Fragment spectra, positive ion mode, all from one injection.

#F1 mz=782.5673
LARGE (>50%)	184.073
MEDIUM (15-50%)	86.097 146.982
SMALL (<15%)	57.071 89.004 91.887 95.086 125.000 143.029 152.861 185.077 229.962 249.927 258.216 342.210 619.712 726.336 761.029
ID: The ion is C42H82NNaO8P+. Class: Glycerophospholipids. Estimated probability 0.95. Retention 390 s.
Assigned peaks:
86.097 = C5H12N+
146.982 = C2H5NaO4P+

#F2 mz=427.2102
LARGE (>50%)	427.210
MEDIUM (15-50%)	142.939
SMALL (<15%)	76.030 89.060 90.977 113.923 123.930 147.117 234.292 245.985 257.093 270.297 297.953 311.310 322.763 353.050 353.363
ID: Unassigned. Retention 388 s.

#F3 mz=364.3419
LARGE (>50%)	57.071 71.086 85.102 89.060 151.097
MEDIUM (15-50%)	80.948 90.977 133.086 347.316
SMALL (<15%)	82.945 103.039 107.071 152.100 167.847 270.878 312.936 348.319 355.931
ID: Likely formula C20H42O4 ([M+NH4]+, ion C20H46NO4+). Class: Organooxygen compounds. Estimated probability 0.96. Retention 373 s.
Ranked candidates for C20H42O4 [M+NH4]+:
2-[2-(2-tetradecoxyethoxy)ethoxy]ethanol, CCCCCCCCCCCCCCOCCOCCOCCO (0.44)
none of these (0.56)
Assigned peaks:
57.071 = C4H9+
71.086 = C5H11+
85.102 = C6H13+
103.039 = C4H7O3+
107.071 = C4H11O3+
151.097 = C6H15O4+
347.316 = C20H43O4+ (NH3 lost)

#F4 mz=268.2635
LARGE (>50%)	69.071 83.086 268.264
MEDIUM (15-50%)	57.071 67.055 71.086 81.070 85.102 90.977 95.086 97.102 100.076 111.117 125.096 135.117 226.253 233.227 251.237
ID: The ion is C17H34NO+. Class: Fatty Acyls. Estimated probability 1.00. Retention 377 s.
Assigned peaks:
57.071 = C4H9+
67.055 = C5H7+
69.071 = C5H9+
71.086 = C5H11+
81.070 = C6H9+
83.086 = C6H11+
85.102 = C6H13+
95.086 = C7H11+
97.102 = C7H13+
100.076 = C5H10NO+
111.117 = C8H15+
125.096 = C8H13O+
135.117 = C10H15+
226.253 = C15H32N+ (C2H2O lost)
233.227 = C17H29+ (H2O + NH3 lost)
251.237 = C17H31O+ (NH3 lost)
268.264 = C17H34NO+ (precursor)

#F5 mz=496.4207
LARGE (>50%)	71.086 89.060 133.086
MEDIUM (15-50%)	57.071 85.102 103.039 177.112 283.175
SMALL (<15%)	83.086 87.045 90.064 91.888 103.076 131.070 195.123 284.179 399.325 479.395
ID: Likely formula C26H54O7 ([M+NH4]+, ion C26H58NO7+). Class: Organooxygen compounds. Estimated probability 0.98. Retention 371 s.
Ranked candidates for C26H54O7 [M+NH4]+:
3,6,9,12,15,18-Hexaoxadotriacontan-1-ol, CCCCCCCCCCCCCCOCCOCCOCCOCCOCCOCCO (0.48)
none of these (0.52)
Assigned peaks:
57.071 = C4H9+
71.086 = C5H11+
83.086 = C6H11+
85.102 = C6H13+
87.045 = C4H7O2+
103.039 = C4H7O3+
479.395 = C26H55O7+ (NH3 lost)

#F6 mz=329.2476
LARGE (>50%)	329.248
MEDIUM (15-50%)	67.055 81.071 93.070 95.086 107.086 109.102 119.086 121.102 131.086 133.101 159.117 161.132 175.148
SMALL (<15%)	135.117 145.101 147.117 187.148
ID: The ion is C22H33O2+. Class: Fatty Acyls. Estimated probability 1.00. Retention 392 s.
Assigned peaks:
67.055 = C5H7+
81.071 = C6H9+
93.070 = C7H9+
95.086 = C7H11+
107.086 = C8H11+
109.102 = C8H13+
119.086 = C9H11+
121.102 = C9H13+
131.086 = C10H11+
133.101 = C10H13+
135.117 = C10H15+
145.101 = C11H13+
147.117 = C11H15+
159.117 = C12H15+
161.132 = C12H17+
175.148 = C13H19+
187.148 = C14H19+
329.248 = C22H33O2+ (precursor)

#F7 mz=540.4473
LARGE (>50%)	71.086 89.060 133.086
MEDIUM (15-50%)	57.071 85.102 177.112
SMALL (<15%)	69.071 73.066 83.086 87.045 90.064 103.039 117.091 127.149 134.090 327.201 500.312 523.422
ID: Likely formula C28H58O8 ([M+NH4]+, ion C28H62NO8+). Class: Organooxygen compounds. Estimated probability 0.99. Retention 370 s.
Ranked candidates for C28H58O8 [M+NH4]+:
CCCCCCCCCCCCCCOCCOCCOCCOCCOCCOCCOCCO (0.48)
none of these (0.52)
Assigned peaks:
57.071 = C4H9+
71.086 = C5H11+
83.086 = C6H11+
85.102 = C6H13+
87.045 = C4H7O2+
103.039 = C4H7O3+
117.091 = C6H13O2+
327.201 = C14H31O8+
523.422 = C28H59O8+ (NH3 lost)

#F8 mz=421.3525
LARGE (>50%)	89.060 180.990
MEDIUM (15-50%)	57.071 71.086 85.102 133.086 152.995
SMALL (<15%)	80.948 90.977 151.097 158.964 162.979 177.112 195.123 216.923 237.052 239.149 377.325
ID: Likely formula C23H48O6 ([M+H]+, ion C23H49O6+). Class: Organooxygen compounds. Estimated probability 0.94. Retention 371 s.
Ranked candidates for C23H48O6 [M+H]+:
2-[2-[2-[2-(2-tridecoxyethoxy)ethoxy]ethoxy]ethoxy]ethanol, CCCCCCCCCCCCCOCCOCCOCCOCCOCCO (0.48)
none of these (0.52)
Assigned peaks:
57.071 = C4H9+
71.086 = C5H11+
85.102 = C6H13+
151.097 = C6H15O4+
195.123 = C8H19O5+
239.149 = C10H23O6+

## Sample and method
Organism or sample type: Homo sapiens
MS platform: Q Exactive
Study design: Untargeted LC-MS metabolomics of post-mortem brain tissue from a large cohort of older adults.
Material: brain tissue
Title: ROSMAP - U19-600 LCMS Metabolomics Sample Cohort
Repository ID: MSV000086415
